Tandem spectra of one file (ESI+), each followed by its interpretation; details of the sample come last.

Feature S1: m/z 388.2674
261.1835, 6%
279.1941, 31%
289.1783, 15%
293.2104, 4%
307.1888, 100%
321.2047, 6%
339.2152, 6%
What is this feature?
C20H38NO6+; most likely C20H34O6 as [M+NH4]+. No structure assigned. Confidence 0.94. It comes off at 9.4 min.
Peak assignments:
- m/z 339.2152 C19H31O5+
- m/z 321.2047 C19H29O4+
- m/z 307.1888 C18H27O4+
- m/z 289.1783 C18H25O3+
- m/z 279.1941 C17H27O3+
- m/z 261.1835 C17H25O2+

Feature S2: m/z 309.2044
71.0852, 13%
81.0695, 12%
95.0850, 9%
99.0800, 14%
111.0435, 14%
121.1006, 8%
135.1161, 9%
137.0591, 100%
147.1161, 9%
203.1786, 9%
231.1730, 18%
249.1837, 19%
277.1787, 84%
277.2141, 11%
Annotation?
Composition C18H29O4+; not identified further. Confidence 0.98. It comes off at 9.5 min.
Peak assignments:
- m/z 277.1787 C17H25O3+
- m/z 249.1837 C16H25O2+
- m/z 231.1730 C16H23O+
- m/z 203.1786 C15H23+
- m/z 147.1161 C11H15+
- m/z 137.0591 C8H9O2+
- m/z 135.1161 C10H15+
- m/z 121.1006 C9H13+
- m/z 111.0435 C6H7O2+
- m/z 99.0800 C6H11O+
- m/z 95.0850 C7H11+
- m/z 81.0695 C6H9+
- m/z 71.0852 C5H11+

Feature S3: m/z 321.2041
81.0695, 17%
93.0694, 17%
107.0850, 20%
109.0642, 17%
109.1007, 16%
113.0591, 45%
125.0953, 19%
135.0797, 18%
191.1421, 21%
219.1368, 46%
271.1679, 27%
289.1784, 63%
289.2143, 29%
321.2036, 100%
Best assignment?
Composition C19H29O4+; not identified further. May be an in-source fragment. Confidence 1.00. It comes off at 9.5 min.
Peak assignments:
- m/z 321.2036 C19H29O4+ (precursor)
- m/z 289.1784 C18H25O3+
- m/z 271.1679 C18H23O2+
- m/z 219.1368 C14H19O2+
- m/z 191.1421 C13H19O+
- m/z 135.0797 C9H11O+
- m/z 125.0953 C8H13O+
- m/z 113.0591 C6H9O2+
- m/z 109.1007 C8H13+
- m/z 109.0642 C7H9O+
- m/z 107.0850 C8H11+
- m/z 93.0694 C7H9+
- m/z 81.0695 C6H9+

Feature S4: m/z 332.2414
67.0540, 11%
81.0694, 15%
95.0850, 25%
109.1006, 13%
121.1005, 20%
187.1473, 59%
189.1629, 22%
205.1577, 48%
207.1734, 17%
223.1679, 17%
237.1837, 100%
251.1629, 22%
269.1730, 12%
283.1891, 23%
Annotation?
Composition C17H34NO5+; not identified further. Confidence 1.00. It comes off at 9.5 min.
Peak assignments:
- m/z 283.1891 C16H27O4+
- m/z 269.1730 C15H25O4+
- m/z 251.1629 C15H23O3+
- m/z 237.1837 C15H25O2+
- m/z 223.1679 C14H23O2+
- m/z 207.1734 C14H23O+
- m/z 205.1577 C14H21O+
- m/z 189.1629 C14H21+
- m/z 187.1473 C14H19+
- m/z 121.1005 C9H13+
- m/z 109.1006 C8H13+
- m/z 95.0850 C7H11+
- m/z 81.0694 C6H9+
- m/z 67.0540 C5H7+

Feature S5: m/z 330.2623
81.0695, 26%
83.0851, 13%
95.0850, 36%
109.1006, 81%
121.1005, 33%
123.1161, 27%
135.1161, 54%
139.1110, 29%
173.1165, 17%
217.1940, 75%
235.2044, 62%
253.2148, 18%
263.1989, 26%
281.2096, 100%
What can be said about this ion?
C18H36NO4+; most likely C18H32O4 as [M+NH4]+. No structure assigned. Confidence 0.97. It comes off at 9.5 min.
Peak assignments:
- m/z 281.2096 C17H29O3+
- m/z 263.1989 C17H27O2+
- m/z 253.2148 C16H29O2+
- m/z 235.2044 C16H27O+
- m/z 217.1940 C16H25+
- m/z 173.1165 C9H17O3+
- m/z 139.1110 C9H15O+
- m/z 135.1161 C10H15+
- m/z 123.1161 C9H15+
- m/z 121.1005 C9H13+
- m/z 109.1006 C8H13+
- m/z 95.0850 C7H11+
- m/z 83.0851 C6H11+
- m/z 81.0695 C6H9+

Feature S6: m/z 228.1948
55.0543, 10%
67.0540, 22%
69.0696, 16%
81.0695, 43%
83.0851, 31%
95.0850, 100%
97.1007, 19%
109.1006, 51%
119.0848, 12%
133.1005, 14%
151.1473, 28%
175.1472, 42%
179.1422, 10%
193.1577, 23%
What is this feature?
Composition C13H26NO2+; not identified further. Likely class: Fatty Acyls. Confidence 1.00. It comes off at 9.5 min.
Peak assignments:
- m/z 193.1577 C13H21O+
- m/z 179.1422 C12H19O+
- m/z 175.1472 C13H19+
- m/z 151.1473 C11H19+
- m/z 133.1005 C10H13+
- m/z 119.0848 C9H11+
- m/z 109.1006 C8H13+
- m/z 97.1007 C7H13+
- m/z 95.0850 C7H11+
- m/z 83.0851 C6H11+
- m/z 81.0695 C6H9+
- m/z 69.0696 C5H9+
- m/z 67.0540 C5H7+
- m/z 55.0543 C4H7+

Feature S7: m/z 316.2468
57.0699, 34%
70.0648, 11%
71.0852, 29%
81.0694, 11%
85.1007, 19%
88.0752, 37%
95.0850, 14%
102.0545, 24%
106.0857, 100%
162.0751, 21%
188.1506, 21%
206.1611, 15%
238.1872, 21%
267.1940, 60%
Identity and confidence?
Composition C17H34NO4+; not identified further. Confidence 0.98. It comes off at 9.5 min.
Peak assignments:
- m/z 267.1940 C16H27O3+
- m/z 162.0751 C6H12NO4+
- m/z 95.0850 C7H11+
- m/z 85.1007 C6H13+
- m/z 81.0694 C6H9+
- m/z 71.0852 C5H11+
- m/z 57.0699 C4H9+

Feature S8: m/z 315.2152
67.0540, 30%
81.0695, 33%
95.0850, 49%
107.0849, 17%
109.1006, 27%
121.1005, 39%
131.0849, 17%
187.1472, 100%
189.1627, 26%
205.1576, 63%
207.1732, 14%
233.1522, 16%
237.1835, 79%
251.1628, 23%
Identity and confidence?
C17H31O5+; most likely C17H30O5 as [M+H]+. No structure assigned. Confidence 0.99. It comes off at 9.5 min.
Peak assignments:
- m/z 251.1628 C15H23O3+
- m/z 237.1835 C15H25O2+
- m/z 233.1522 C15H21O2+
- m/z 207.1732 C14H23O+
- m/z 205.1576 C14H21O+
- m/z 189.1627 C14H21+
- m/z 187.1472 C14H19+
- m/z 131.0849 C10H11+
- m/z 121.1005 C9H13+
- m/z 109.1006 C8H13+
- m/z 107.0849 C8H11+
- m/z 95.0850 C7H11+
- m/z 81.0695 C6H9+
- m/z 67.0540 C5H7+

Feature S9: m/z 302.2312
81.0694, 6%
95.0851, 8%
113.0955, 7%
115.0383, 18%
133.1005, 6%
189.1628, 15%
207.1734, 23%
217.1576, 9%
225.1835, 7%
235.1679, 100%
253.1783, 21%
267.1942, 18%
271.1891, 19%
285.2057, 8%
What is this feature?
Composition C16H32NO4+; not identified further. Confidence 1.00. It comes off at 9.5 min.
Peak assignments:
- m/z 271.1891 C15H27O4+
- m/z 267.1942 C16H27O3+
- m/z 253.1783 C15H25O3+
- m/z 235.1679 C15H23O2+
- m/z 225.1835 C14H25O2+
- m/z 217.1576 C15H21O+
- m/z 207.1734 C14H23O+
- m/z 189.1628 C14H21+
- m/z 133.1005 C10H13+
- m/z 115.0383 C5H7O3+
- m/z 113.0955 C7H13O+
- m/z 95.0851 C7H11+
- m/z 81.0694 C6H9+

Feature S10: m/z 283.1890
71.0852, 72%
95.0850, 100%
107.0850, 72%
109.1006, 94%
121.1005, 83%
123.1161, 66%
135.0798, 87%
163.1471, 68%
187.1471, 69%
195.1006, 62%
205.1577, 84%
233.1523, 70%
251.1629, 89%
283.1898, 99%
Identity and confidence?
Composition C16H27O4+; not identified further. Confidence 1.00. Co-elutes with S4, which gives this ion as a fragment: possibly formed in the source. It comes off at 9.5 min.
Peak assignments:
- m/z 283.1898 C16H27O4+ (precursor)
- m/z 251.1629 C15H23O3+
- m/z 233.1523 C15H21O2+
- m/z 205.1577 C14H21O+
- m/z 195.1006 C11H15O3+
- m/z 187.1471 C14H19+
- m/z 163.1471 C12H19+
- m/z 135.0798 C9H11O+
- m/z 123.1161 C9H15+
- m/z 121.1005 C9H13+
- m/z 109.1006 C8H13+
- m/z 107.0850 C8H11+
- m/z 95.0850 C7H11+
- m/z 71.0852 C5H11+

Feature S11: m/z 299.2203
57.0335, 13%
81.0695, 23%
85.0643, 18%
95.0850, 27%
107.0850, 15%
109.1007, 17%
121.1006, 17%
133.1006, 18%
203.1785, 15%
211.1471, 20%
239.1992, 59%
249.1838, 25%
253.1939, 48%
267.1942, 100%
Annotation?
Composition C17H31O4+; not identified further. Confidence 1.00. It comes off at 9.5 min.
Peak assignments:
- m/z 267.1942 C16H27O3+
- m/z 249.1838 C16H25O2+
- m/z 239.1992 C15H27O2+
- m/z 211.1471 C16H19+
- m/z 203.1785 C15H23+
- m/z 133.1006 C10H13+
- m/z 121.1006 C9H13+
- m/z 109.1007 C8H13+
- m/z 107.0850 C8H11+
- m/z 95.0850 C7H11+
- m/z 85.0643 C5H9O+
- m/z 81.0695 C6H9+
- m/z 57.0335 C3H5O+

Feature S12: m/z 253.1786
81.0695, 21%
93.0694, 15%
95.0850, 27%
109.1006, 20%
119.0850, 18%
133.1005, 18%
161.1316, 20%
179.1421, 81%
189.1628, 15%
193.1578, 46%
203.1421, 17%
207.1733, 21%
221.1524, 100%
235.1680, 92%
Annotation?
Composition C15H25O3+; not identified further. Confidence 1.00. It comes off at 9.5 min.
Peak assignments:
- m/z 235.1680 C15H23O2+
- m/z 221.1524 C14H21O2+
- m/z 207.1733 C14H23O+
- m/z 203.1421 C14H19O+
- m/z 193.1578 C13H21O+
- m/z 189.1628 C14H21+
- m/z 179.1421 C12H19O+
- m/z 161.1316 C12H17+
- m/z 133.1005 C10H13+
- m/z 119.0850 C9H11+
- m/z 109.1006 C8H13+
- m/z 95.0850 C7H11+
- m/z 93.0694 C7H9+
- m/z 81.0695 C6H9+

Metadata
Source given for the study: environmental samples
Preparation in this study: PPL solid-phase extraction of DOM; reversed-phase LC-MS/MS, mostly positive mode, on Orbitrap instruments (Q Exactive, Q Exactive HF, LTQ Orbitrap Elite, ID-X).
Extract: PPL solid-phase extraction
Material: algae extract 15% in marine DOM
Method: laboratory 30
Dataset: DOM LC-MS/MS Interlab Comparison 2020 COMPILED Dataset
